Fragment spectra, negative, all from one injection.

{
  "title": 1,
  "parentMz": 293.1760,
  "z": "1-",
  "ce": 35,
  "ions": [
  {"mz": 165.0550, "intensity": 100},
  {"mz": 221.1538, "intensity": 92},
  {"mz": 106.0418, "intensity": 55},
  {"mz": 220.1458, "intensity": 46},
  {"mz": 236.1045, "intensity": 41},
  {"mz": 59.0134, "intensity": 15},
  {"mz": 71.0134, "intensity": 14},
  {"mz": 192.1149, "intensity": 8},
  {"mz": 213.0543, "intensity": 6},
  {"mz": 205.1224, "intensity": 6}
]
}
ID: The ion is C17H25O4-. (p = 1.00). Elutes at 63 s.
Assigned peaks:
236.1045 = C13H16O4-•
221.1538 = C14H21O2-
220.1458 = C14H20O2-•
205.1224 = C13H17O2-
165.0550 = C9H9O3-
106.0418 = C7H6O-•
71.0134 = C3H3O2-
59.0134 = C2H3O2-

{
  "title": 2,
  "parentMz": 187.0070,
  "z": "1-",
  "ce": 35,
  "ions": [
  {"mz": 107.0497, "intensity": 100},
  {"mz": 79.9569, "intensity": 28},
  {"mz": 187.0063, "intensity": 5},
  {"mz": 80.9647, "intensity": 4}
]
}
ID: Ion C7H7O4S-, likely [M-H]- of C7H8O4S; structure open. Likely class: Organic sulfuric acids and derivatives. (p = 1.00). Elutes at 67 s.
Assigned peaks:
187.0063 = precursor
107.0497 = C7H7O-
80.9647 = HO3S-
Chance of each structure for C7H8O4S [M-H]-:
p-Cresol sulfate, Cc1ccc(OS(=O)(=O)O)cc1 0.47
o-cresol sulfate, Cc1ccccc1OS(=O)(=O)O 0.05
other 0.48

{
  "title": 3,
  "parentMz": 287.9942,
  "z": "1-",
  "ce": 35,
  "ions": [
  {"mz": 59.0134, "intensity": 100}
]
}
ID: Unassigned. Elutes at 61 s.

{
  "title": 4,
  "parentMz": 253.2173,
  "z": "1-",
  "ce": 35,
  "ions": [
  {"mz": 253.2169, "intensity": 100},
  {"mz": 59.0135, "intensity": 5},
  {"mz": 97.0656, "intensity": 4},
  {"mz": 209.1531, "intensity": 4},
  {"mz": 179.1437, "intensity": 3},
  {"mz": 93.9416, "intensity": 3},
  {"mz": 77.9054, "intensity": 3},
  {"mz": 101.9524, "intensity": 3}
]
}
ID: The ion is C16H29O2-. (p = 0.97). Elutes at 65 s.
Assigned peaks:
253.2169 = precursor
209.1531 = C13H21O2-
179.1437 = C12H19O-
97.0656 = C6H9O-
59.0135 = C2H3O2-

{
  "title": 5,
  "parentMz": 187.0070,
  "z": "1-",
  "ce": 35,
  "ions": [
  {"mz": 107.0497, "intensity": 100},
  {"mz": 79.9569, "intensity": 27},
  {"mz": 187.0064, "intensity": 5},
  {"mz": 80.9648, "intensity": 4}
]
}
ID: Ion C7H7O4S-, likely [M-H]- of C7H8O4S; structure open. Likely class: Organic sulfuric acids and derivatives. (p = 1.00). Elutes at 62 s.
Assigned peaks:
187.0064 = precursor
107.0497 = C7H7O-
80.9648 = HO3S-
Chance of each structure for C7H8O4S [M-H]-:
p-Cresol sulfate, Cc1ccc(OS(=O)(=O)O)cc1 0.47
o-cresol sulfate, Cc1ccccc1OS(=O)(=O)O 0.05
other 0.48

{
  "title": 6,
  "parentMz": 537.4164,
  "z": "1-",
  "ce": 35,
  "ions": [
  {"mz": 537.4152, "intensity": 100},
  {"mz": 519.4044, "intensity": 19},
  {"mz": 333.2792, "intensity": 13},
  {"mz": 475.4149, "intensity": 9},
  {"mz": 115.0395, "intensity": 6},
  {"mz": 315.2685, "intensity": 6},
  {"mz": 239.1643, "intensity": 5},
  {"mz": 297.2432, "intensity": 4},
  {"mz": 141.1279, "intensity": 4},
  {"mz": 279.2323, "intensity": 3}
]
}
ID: Ion C32H57O6-, likely [M-H]- of C32H58O6; structure open. Likely class: Fatty Acyls. (p = 0.92). Elutes at 63 s.
Assigned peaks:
537.4152 = precursor
519.4044 = C32H55O5-
333.2792 = C22H37O2-
315.2685 = C22H35O-
279.2323 = C18H31O2-
239.1643 = C14H23O3-
141.1279 = C9H17O-
115.0395 = C5H7O3-

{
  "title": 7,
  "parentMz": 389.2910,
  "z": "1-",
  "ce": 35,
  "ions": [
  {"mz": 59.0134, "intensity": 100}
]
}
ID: The ion is C21H41O6-. (p = 0.93). Elutes at 65 s.
Assigned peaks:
59.0134 = C2H3O2-

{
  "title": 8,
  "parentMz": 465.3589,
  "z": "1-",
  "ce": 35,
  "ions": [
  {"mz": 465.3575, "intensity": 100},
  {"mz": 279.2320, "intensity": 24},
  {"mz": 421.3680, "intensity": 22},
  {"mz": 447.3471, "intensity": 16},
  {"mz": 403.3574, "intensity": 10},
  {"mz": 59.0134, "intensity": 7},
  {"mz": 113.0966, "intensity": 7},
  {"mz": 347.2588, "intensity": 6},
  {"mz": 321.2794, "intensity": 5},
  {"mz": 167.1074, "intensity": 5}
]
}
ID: Ion C28H49O5-, likely [M-H]- of C28H50O5; structure open. (p = 0.92). Elutes at 63 s.
Assigned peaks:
465.3575 = precursor
279.2320 = C18H31O2-
167.1074 = C10H15O2-
113.0966 = C7H13O-
59.0134 = C2H3O2-

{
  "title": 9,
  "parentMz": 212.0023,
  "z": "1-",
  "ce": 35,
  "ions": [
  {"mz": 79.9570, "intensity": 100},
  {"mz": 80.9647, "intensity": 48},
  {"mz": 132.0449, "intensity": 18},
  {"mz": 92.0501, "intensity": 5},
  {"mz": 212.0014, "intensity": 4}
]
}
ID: Ion C8H6NO4S-, likely [M-H]- of C8H7NO4S; structure open. Likely class: Organic sulfuric acids and derivatives. (p = 0.98). Elutes at 64 s.
Assigned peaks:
212.0014 = precursor
132.0449 = C8H6NO-
92.0501 = C6H6N-
80.9647 = HO3S-
Chance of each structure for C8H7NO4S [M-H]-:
Indoxyl sulfate, O=S(=O)(O)Oc1c[nH]c2ccccc12 0.30
O=S(=O)(O)Oc1ccc2[nH]ccc2c1 (in silico) 0.03
other 0.67

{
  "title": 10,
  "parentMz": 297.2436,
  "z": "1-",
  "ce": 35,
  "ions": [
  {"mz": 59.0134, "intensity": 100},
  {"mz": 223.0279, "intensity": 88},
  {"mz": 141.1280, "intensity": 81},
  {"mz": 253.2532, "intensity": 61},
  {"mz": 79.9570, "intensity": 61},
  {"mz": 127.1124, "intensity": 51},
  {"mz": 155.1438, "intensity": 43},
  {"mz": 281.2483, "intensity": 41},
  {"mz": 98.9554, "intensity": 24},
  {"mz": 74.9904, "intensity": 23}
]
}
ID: The ion is C18H33O3-. May be an in-source fragment. (p = 0.91). Elutes at 62 s.
Assigned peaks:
253.2532 = C17H33O-
155.1438 = C10H19O-
141.1280 = C9H17O-
127.1124 = C8H15O-
59.0134 = C2H3O2-

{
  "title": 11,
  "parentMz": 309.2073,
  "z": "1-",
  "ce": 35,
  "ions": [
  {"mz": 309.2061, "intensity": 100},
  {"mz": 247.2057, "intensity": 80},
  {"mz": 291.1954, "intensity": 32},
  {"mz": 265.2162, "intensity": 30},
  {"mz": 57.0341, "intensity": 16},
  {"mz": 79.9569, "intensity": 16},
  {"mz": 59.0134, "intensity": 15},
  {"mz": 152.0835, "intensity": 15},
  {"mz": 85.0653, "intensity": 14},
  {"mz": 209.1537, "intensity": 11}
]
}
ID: Ion C18H29O4-, likely [M-H]- of C18H30O4; structure open. (p = 0.98). Elutes at 67 s.
Assigned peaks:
309.2061 = precursor
291.1954 = C18H27O3-
265.2162 = C17H29O2-
247.2057 = C17H27O-
209.1537 = C13H21O2-
152.0835 = C9H12O2-•
85.0653 = C5H9O-
59.0134 = C2H3O2-
57.0341 = C3H5O-

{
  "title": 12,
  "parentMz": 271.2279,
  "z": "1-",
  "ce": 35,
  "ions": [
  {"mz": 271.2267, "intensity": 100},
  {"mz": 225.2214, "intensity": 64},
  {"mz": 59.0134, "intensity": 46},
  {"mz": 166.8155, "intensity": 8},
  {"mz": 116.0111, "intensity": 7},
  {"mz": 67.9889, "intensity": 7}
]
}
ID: The ion is C16H31O3-. Likely class: Fatty Acyls. (p = 0.99). Elutes at 68 s.
Assigned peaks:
271.2267 = precursor
225.2214 = C15H29O-
59.0134 = C2H3O2-

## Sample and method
Species: Homo sapiens
Mass spectrometer: Thermo Orbitrap Fusion Lumos Tribrid
Preparation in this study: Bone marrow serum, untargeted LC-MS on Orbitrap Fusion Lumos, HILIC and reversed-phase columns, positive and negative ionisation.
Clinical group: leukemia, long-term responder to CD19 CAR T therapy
Treatment: CD19 CAR T cell therapy
Material: bone marrow serum
Time: day 28 after CAR T infusion
Method: HILIC negative
Dataset: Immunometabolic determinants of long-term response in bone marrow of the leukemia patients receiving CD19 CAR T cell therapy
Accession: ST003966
